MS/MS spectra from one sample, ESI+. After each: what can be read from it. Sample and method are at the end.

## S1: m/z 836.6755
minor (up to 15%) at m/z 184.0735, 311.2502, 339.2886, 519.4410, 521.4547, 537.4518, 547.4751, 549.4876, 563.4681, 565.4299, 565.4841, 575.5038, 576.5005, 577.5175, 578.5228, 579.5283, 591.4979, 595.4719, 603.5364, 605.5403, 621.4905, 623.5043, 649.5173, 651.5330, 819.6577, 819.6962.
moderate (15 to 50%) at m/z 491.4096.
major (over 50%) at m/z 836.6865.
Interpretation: Lipid: TG 50:8 (C53H86O6, [M+NH4]+). RT = 555 s.
Assigned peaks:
  339.2886 C21H39O3+
  491.4096 C31H55O4+
  519.4410 C33H59O4+
  521.4547 C33H61O4+
  537.4518 C33H61O5+
  549.4876 C35H65O4+
  563.4681 C35H63O5+
  565.4841 C35H65O5+
  575.5038 C37H67O4+
  576.5005 C36H66NO4+
  577.5175 C37H69O4+
  591.4979 C37H67O5+
  595.4719 C39H63O4+
  603.5364 C39H71O4+
  605.5403 C38H71NO4+•
  621.4905 C41H65O4+
  623.5043 C41H67O4+
  649.5173 C43H69O4+
  651.5330 C43H71O4+
  836.6865 C53H90NO6+ precursor

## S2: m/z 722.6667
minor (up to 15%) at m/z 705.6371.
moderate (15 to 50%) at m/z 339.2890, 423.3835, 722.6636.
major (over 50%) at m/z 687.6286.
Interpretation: DG 18:1_24:1, C45H84O5, [M+NH4]+; diacylglycerol by its class-specific fragments. RT = 557 s.
Assigned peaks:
  339.2890 C21H39O3+
  423.3835 C27H51O3+
  687.6286 C45H83O4+ loss of H2O + NH3
  705.6371 C45H85O5+ loss of NH3
  722.6636 C45H88NO5+ precursor

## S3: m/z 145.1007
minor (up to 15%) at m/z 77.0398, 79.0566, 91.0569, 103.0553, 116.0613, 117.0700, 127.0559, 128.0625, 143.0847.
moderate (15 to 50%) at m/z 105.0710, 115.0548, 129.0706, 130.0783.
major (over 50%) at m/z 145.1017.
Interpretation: The ion is C11H13+. (p = 0.99). RT = 544 s.
Assigned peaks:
  103.0553 C8H7+ loss of C3H6
  105.0710 C8H9+ loss of C3H4
  115.0548 C9H7+ loss of C2H6
  117.0700 C9H9+ loss of C2H4
  129.0706 C10H9+ loss of CH4
  130.0783 C10H10+•
  145.1017 C11H13+ precursor

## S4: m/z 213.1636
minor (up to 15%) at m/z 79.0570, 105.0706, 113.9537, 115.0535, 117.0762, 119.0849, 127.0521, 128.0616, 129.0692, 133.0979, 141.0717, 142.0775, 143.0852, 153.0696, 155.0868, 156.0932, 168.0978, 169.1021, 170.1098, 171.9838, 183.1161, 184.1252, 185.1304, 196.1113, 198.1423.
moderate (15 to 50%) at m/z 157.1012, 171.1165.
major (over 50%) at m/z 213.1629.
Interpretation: The ion is C16H21+. (p = 1.00). RT = 543 s.
Assigned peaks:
  105.0706 C8H9+
  115.0535 C9H7+ loss of C7H14
  119.0849 C9H11+ loss of C7H10
  128.0616 C10H8+•
  129.0692 C10H9+ loss of C6H12
  142.0775 C11H10+•
  143.0852 C11H11+ loss of C5H10
  156.0932 C12H12+•
  157.1012 C12H13+ loss of C4H8
  169.1021 C13H13+ loss of C3H8
  170.1098 C13H14+•
  171.1165 C13H15+ loss of C3H6
  183.1161 C14H15+ loss of C2H6
  184.1252 C14H16+•
  213.1629 C16H21+ precursor

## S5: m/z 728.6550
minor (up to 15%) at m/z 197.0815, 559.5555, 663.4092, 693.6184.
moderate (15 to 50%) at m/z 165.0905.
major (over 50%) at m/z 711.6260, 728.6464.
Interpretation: Formula only (level 4): C47H82O4, [M+NH4]+. RT = 539 s.
Assigned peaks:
  165.0905 C10H13O2+
  197.0815 C10H13O4+
  693.6184 C47H81O3+ loss of H2O + NH3
  711.6260 C47H83O4+ loss of NH3

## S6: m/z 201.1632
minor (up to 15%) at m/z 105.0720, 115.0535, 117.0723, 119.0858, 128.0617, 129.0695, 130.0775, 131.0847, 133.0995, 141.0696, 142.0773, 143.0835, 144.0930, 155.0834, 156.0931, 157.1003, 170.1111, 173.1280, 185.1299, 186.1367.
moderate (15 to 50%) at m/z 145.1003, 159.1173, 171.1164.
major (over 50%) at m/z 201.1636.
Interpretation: The ion is C15H21+. (p = 1.00). RT = 542 s.
Assigned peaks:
  115.0535 C9H7+ loss of C6H14
  119.0858 C9H11+ loss of C6H10
  129.0695 C10H9+ loss of C5H12
  131.0847 C10H11+ loss of C5H10
  144.0930 C11H12+•
  145.1003 C11H13+ loss of C4H8
  157.1003 C12H13+ loss of C3H8
  159.1173 C12H15+ loss of C3H6
  171.1164 C13H15+ loss of C2H6
  201.1636 C15H21+ precursor

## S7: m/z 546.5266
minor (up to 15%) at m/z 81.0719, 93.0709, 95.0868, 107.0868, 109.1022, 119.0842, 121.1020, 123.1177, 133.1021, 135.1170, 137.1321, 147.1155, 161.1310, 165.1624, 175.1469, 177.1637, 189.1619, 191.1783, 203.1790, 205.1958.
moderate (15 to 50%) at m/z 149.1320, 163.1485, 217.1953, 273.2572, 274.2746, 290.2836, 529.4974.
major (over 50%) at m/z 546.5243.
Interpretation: The ion is C36H68NO2+. (p = 0.99). RT = 547 s.
Assigned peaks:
  93.0709 C7H9+
  109.1022 C8H13+
  121.1020 C9H13+
  123.1177 C9H15+
  133.1021 C10H13+
  135.1170 C10H15+
  137.1321 C10H17+
  149.1320 C11H17+
  163.1485 C12H19+
  177.1637 C13H21+
  191.1783 C14H23+
  203.1790 C15H23+
  205.1958 C15H25+
  217.1953 C16H25+
  273.2572 C20H33+
  274.2746 C16H36NO2+
  290.2836 C20H36N+
  529.4974 C36H65O2+ loss of NH3
  546.5243 C36H68NO2+ precursor

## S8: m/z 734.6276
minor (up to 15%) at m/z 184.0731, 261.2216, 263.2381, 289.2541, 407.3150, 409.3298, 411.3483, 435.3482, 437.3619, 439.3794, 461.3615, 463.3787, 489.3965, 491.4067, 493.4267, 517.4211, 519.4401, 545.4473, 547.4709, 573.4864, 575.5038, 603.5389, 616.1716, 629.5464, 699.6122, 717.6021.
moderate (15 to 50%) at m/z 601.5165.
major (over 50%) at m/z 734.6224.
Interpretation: Level 4: C45H84NO6+. RT = 539 s.
Assigned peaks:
  184.0731 C9H12O4+•
  261.2216 C18H29O+
  263.2381 C18H31O+
  289.2541 C20H33O+
  407.3150 C25H43O4+
  409.3298 C25H45O4+
  411.3483 C25H47O4+
  435.3482 C27H47O4+
  437.3619 C27H49O4+
  439.3794 C27H51O4+
  461.3615 C29H49O4+
  463.3787 C29H51O4+
  489.3965 C31H53O4+
  493.4267 C31H57O4+
  519.4401 C33H59O4+
  547.4709 C35H63O4+
  573.4864 C37H65O4+
  575.5038 C37H67O4+
  601.5165 C39H69O4+
  717.6021 C45H81O6+ loss of NH3
  734.6224 C45H84NO6+ precursor

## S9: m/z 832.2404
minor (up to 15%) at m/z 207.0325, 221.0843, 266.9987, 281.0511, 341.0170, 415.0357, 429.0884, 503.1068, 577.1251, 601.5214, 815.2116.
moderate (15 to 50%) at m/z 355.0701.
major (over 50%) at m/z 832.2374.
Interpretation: No annotation. RT = 535 s

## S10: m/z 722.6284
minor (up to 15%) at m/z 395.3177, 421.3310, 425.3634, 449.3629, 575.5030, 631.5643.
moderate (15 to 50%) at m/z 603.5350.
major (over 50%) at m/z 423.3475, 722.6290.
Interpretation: [M+NH4]+ of TG 41:2, C44H80O6 (rule-based lipid annotation). RT = 545 s.
Assigned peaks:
  395.3177 C24H43O4+
  421.3310 C26H45O4+
  423.3475 C26H47O4+
  425.3634 C26H49O4+
  449.3629 C28H49O4+
  575.5030 C37H67O4+
  603.5350 C39H71O4+
  631.5643 C41H75O4+ loss of C3H9NO2
  722.6290 C44H84NO6+ precursor

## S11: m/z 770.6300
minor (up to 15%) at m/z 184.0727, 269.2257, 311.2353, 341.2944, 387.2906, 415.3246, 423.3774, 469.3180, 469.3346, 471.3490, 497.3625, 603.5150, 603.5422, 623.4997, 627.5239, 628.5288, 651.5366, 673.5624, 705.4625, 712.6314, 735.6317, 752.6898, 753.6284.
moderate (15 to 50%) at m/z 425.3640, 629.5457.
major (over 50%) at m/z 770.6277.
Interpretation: Precursor ion composition C48H84NO6+; no structure assigned. RT = 538 s.
Assigned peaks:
  184.0727 C9H12O4+•
  269.2257 C20H29+
  311.2353 C22H31O+
  387.2906 C25H39O3+
  425.3640 C26H49O4+
  469.3180 C29H43NO4+•
  469.3346 C30H45O4+
  471.3490 C30H47O4+
  497.3625 C32H49O4+
  628.5288 C40H70NO4+
  651.5366 C43H71O4+
  753.6284 C48H83NO5+•
  770.6277 C48H84NO6+ precursor

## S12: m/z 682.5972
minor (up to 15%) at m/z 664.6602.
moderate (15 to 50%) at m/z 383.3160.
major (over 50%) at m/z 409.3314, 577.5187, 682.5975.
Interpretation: Lipid: TG 38:1 (C41H76O6, [M+NH4]+). RT = 532 s.
Assigned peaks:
  383.3160 C23H43O4+
  409.3314 C25H45O4+
  577.5187 C37H69O4+
  682.5975 C41H80NO6+ precursor

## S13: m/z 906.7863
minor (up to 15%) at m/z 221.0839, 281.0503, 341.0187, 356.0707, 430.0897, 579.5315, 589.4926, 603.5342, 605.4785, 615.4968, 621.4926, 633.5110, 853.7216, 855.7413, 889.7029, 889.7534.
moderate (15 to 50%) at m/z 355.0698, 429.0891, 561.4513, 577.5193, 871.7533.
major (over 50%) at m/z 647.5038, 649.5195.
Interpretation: No annotation. RT = 553 s

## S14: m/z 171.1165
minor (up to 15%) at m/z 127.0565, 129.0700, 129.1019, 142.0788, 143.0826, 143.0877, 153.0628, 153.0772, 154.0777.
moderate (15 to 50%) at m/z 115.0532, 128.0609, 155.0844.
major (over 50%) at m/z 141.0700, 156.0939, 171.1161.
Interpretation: The ion is C13H15+. Possibly formed in the source. (p = 0.96). RT = 542 s.
Assigned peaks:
  129.0700 C10H9+ loss of C3H6
  141.0700 C11H9+ loss of C2H6
  142.0788 C11H10+•
  156.0939 C12H12+•
  171.1161 C13H15+ precursor

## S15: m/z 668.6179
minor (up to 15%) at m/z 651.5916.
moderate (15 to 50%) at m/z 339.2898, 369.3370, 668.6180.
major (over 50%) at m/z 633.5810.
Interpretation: [M+NH4]+ of DG 18:1_20:0, C41H78O5 (rule-based lipid annotation). RT = 534 s.
Assigned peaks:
  339.2898 C21H39O3+
  369.3370 C23H45O3+
  633.5810 C41H77O4+ loss of H2O + NH3
  651.5916 C41H79O5+ loss of NH3
  668.6180 C41H82NO5+ precursor

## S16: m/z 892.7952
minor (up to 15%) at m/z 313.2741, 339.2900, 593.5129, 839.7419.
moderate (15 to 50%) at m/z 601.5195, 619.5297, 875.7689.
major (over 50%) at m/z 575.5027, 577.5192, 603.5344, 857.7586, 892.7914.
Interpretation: Likely formula C55H102O7 ([M+NH4]+, ion C55H106NO7+). Class: Glycerolipids. (p = 0.99). RT = 558 s.
Assigned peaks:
  313.2741 C19H37O3+
  339.2900 C21H39O3+
  575.5027 C37H67O4+
  577.5192 C37H69O4+
  593.5129 C37H69O5+
  603.5344 C39H71O4+
  619.5297 C39H71O5+
  857.7586 C55H101O6+ loss of H2O + NH3
  875.7689 C55H103O7+ loss of NH3
  892.7914 C55H106NO7+ precursor

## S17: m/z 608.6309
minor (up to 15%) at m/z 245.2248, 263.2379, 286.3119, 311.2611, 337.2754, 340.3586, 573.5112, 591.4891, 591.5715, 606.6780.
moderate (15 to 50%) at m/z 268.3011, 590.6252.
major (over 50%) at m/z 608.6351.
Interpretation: Likely formula C40H81NO2 ([M+H]+, ion C40H82NO2+). (p = 0.98). RT = 536 s.
Assigned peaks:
  263.2379 C18H31O+
  268.3011 C18H38N+
  286.3119 C18H40NO+
  340.3586 C22H46NO+
  590.6252 C40H80NO+ loss of H2O
  608.6351 C40H82NO2+ precursor
Chance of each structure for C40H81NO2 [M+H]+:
  N-[(2S,3R)-3-hydroxyoctadecan-2-yl]docosanamide, CCCCCCCCCCCCCCCCCCCCCC(=O)NC(C)C(O)CCCCCCCCCCCCCCC (30%)
  CCCCCCCCCCCCCCCCCCCCCC(=O)NC(CO)CCCCCCCCCCCCCCCC (in silico) (5%)
  other (65%)

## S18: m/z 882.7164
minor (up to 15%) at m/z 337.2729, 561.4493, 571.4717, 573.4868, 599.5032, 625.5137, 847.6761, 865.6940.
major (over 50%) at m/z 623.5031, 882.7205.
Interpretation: The ion is C53H97NNaO7+. This ion alone may not settle the call. (p = 0.94). RT = 556 s.
Assigned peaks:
  623.5031 C39H68NaO4+
  625.5137 C39H70NaO4+
  865.6940 C53H94NaO7+ loss of NH3
  882.7205 C53H97NNaO7+ precursor

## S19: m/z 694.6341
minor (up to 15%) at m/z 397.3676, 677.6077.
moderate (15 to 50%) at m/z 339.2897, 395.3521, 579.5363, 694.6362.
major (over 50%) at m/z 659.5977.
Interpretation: Likely formula C43H80O5 ([M+NH4]+, ion C43H84NO5+). Class: Glycerolipids. (p = 0.98). RT = 537 s.
Assigned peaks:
  339.2897 C21H39O3+
  395.3521 C25H47O3+
  397.3676 C25H49O3+
  579.5363 C37H71O4+
  659.5977 C43H79O4+ loss of H2O + NH3
  677.6077 C43H81O5+ loss of NH3
  694.6362 C43H84NO5+ precursor

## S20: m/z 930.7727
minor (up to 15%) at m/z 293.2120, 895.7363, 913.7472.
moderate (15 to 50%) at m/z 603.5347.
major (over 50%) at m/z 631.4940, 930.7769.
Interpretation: Best ion formula, uncertain: C57H104NO8+. RT = 541 s.
Assigned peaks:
  293.2120 C18H29O3+
  603.5347 C39H71O4+
  631.4940 C39H67O6+
  895.7363 C57H99O7+ loss of H2O + NH3
  913.7472 C57H101O8+ loss of NH3
  930.7769 C57H104NO8+ precursor

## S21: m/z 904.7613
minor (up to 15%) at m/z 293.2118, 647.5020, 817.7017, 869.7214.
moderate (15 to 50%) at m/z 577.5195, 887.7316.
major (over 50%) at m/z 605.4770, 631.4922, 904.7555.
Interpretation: Level 3: C55H98O8 | [M+NH4]+ | TG 52:4;O2 or isomer. Sum composition; the individual chains are not resolved. RT = 538 s.
Assigned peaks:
  293.2118 C18H29O3+
  577.5195 C37H69O4+
  605.4770 C37H65O6+
  631.4922 C39H67O6+
  887.7316 C55H99O8+ loss of NH3
  904.7555 C55H102NO8+ precursor

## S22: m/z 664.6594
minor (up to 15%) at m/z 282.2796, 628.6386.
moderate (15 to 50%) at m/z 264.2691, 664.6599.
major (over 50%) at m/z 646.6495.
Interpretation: [M+H]+ of Cer 18:1;O2/25:0, C43H85NO3 (rule-based lipid annotation). RT = 545 s.
Assigned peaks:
  264.2691 C18H34N+
  282.2796 C18H36NO+
  628.6386 C43H82NO+ loss of 2 H2O
  646.6495 C43H84NO2+ loss of H2O
  664.6599 C43H86NO3+ precursor

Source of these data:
Method: positive mode
Run type: pooled QC
Project: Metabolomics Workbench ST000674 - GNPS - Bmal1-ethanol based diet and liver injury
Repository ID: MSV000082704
